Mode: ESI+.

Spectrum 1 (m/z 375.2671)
Dominant (> 50 %): 91.0547 [C7H7+], 93.0703 [C7H9+], 95.0496 [C6H7O+], 105.0703 [C8H9+], 119.0857 [C9H11+] | Major (20–50 %): 79.0548 [C6H7+], 81.0704 [C6H9+], 95.0860 [C7H11+], 107.0858 [C8H11+], 121.1013 [C9H13+], 131.0856 [C10H11+], 133.1012 [C10H13+], 145.1012 [C11H13+], 157.1012 [C12H13+]
ID: Ion formula probably C27H35O+. It comes off at 1070 s.

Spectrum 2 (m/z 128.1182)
Dominant (> 50 %): 70.0658 [C4H8N+], 111.0920 [C6H11N2+] | Minor (5–20 %): 59.0611, 85.0766, 128.1184 [precursor] | Trace (≤ 5 %): 55.0549 [C4H7+], 56.0501 [C3H6N+], 58.0658 [C3H8N+], 72.0813, 83.0609 [C4H7N2+], 84.0813 [C5H10N+], 85.0401, 86.0969, 110.0717
ID: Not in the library, but it fragments like 1-Methylhistamine (Cn1cnc(CCN)c1) offset by +2.0157 = +H2. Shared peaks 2, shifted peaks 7. That gives C6H13N3 ([M+H]+). The formula is firmer than the structure. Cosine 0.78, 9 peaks. It comes off at 1096 s.

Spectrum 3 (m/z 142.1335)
Dominant (> 50 %): 56.0501 [C3H6N+], 59.0610 [C2H7N2+], 70.0658 [C4H8N+], 83.0609 [C4H7N2+], 84.0813 [C5H10N+], 100.0873 [C4H10N3+], 112.0872 [C5H10N3+] | Major (20–50 %): 59.9309, 98.0717 [C4H8N3+], 100.0509, 111.0919 [C6H11N2+], 118.9675, 125.1075 [C7H13N2+], 142.1338 [precursor]
ID: The ion is C7H16N3+. It comes off at 1100 s.

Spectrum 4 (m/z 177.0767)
Dominant (> 50 %): 54.0345 [C3H4N+], 95.0608 [C5H7N2+], 136.0869 | Major (20–50 %): 68.0501 [C4H6N+], 81.0453 [C4H5N2+], 108.0559 [C5H6N3+], 109.0763 [C6H9N2+], 122.0715 [C6H8N3+], 135.0665 [C6H7N4+], 177.0771 [precursor] | Minor (5–20 %): 96.0686, 97.0764, 124.0871, 150.1026
ID: The ion is C8H9N4O+. It comes off at 1137 s.

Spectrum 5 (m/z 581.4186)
Dominant (> 50 %): 67.0549 [C5H7+], 79.0548 [C6H7+], 81.0705 [C6H9+], 91.0547 [C7H7+], 93.0704 [C7H9+], 105.0702 [C8H9+] | Major (20–50 %): 55.0549 [C4H7+], 95.0496 [C6H7O+], 95.0860 [C7H11+], 119.0858 [C9H11+], 121.1014 [C9H13+], 131.0856 [C10H11+], 133.1013 [C10H13+], 275.2004 [C18H27O2+]
ID: Level 4: C37H56O5 | [M+H]+. It comes off at 1142 s.

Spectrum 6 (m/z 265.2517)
Dominant (> 50 %): 55.0549 [C4H7+], 67.0549 [C5H7+], 69.0705 [C5H9+], 81.0704 [C6H9+], 83.0861 [C6H11+], 95.0859 [C7H11+], 97.1016 [C7H13+], 265.2523 [precursor] | Major (20–50 %): 57.0706 [C4H9+], 93.0703 [C7H9+], 109.1015 [C8H13+], 121.1013 [C9H13+], 135.1169 [C10H15+], 247.2419 [C18H31+]
ID: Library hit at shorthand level: FA 18:1 | C18H34O2 | [M+H-H2O]+. It comes off at 1175 s.

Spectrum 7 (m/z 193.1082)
Dominant (> 50 %): 81.0453 [C4H5N2+], 122.0715 [C6H8N3+], 193.1085 [precursor] | Major (20–50 %): 56.0502 [C3H6N+], 68.0501 [C4H6N+], 70.0658 [C4H8N+], 83.0609 [C4H7N2+], 95.0608 [C5H7N2+], 97.0765 [C5H9N2+], 109.0763 [C6H9N2+], 110.0716 [C5H8N3+], 134.0714 [C7H8N3+], 151.0978 [C7H11N4+], 155.0815
ID: The ion is C9H13N4O+. Another ion of the same compound would help confirm this. It comes off at 1186 s.

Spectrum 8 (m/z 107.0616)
Dominant (> 50 %): 67.0423 | Major (20–50 %): 68.0501 [C4H6N+], 80.0500 [C5H6N+], 81.0453 [C4H5N2+], 81.0579, 93.0452 [C5H5N2+], 107.0607 [precursor] | Minor (5–20 %): 54.0345 [C3H4N+], 66.0345 [C4H4N+], 67.0297 [C3H3N2+] | Trace (≤ 5 %): 56.0501, 69.0453, 82.0530, 82.0656
ID: Likely formula C6H6N2 ([M+H]+, ion C6H7N2+). It comes off at 1327 s.

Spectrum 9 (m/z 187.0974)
Dominant (> 50 %): 187.0979 [precursor] | Major (20–50 %): 88.0221, 105.0451 [C6H5N2+], 118.9676, 119.0606 [C7H7N2+], 146.0713 [C8H8N3+], 147.0791 [C8H9N3+•], 160.0869 [C9H10N3+] | Minor (5–20 %): 78.0344 [C5H4N+], 92.0500 [C6H6N+], 119.9754, 120.0559 [C6H6N3+], 145.0507 [C7H5N4+], 146.0586 [C7H6N4+•]
ID: The ion is C10H11N4+. It comes off at 1342 s.

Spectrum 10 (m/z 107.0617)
Dominant (> 50 %): 67.0423 | Major (20–50 %): 68.0501 [C4H6N+], 80.0500 [C5H6N+], 81.0453 [C4H5N2+], 81.0578, 93.0452 [C5H5N2+], 107.0607 [precursor] | Minor (5–20 %): 54.0345 [C3H4N+], 66.0345 [C4H4N+], 67.0297 [C3H3N2+] | Trace (≤ 5 %): 56.0502, 69.0453, 82.0657, 91.0296
ID: Likely formula C6H6N2 ([M+H]+, ion C6H7N2+). It comes off at 1390 s.

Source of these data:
Species: Arabidopsis thaliana
Acquired on: Q Exactive
Study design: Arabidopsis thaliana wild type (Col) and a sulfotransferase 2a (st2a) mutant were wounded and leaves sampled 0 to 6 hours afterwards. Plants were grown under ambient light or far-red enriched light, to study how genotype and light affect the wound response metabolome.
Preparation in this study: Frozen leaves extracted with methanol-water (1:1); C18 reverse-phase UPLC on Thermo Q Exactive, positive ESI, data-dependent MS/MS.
Setting: ambient light
Genotype: wild type (Col)
Method: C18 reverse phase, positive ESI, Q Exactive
Treatment: wounding
Time: 3 h after wounding
Material: leaves
Extract: methanol-water (1:1)
Title: Athaliana WT mutant 0-6h positive mode
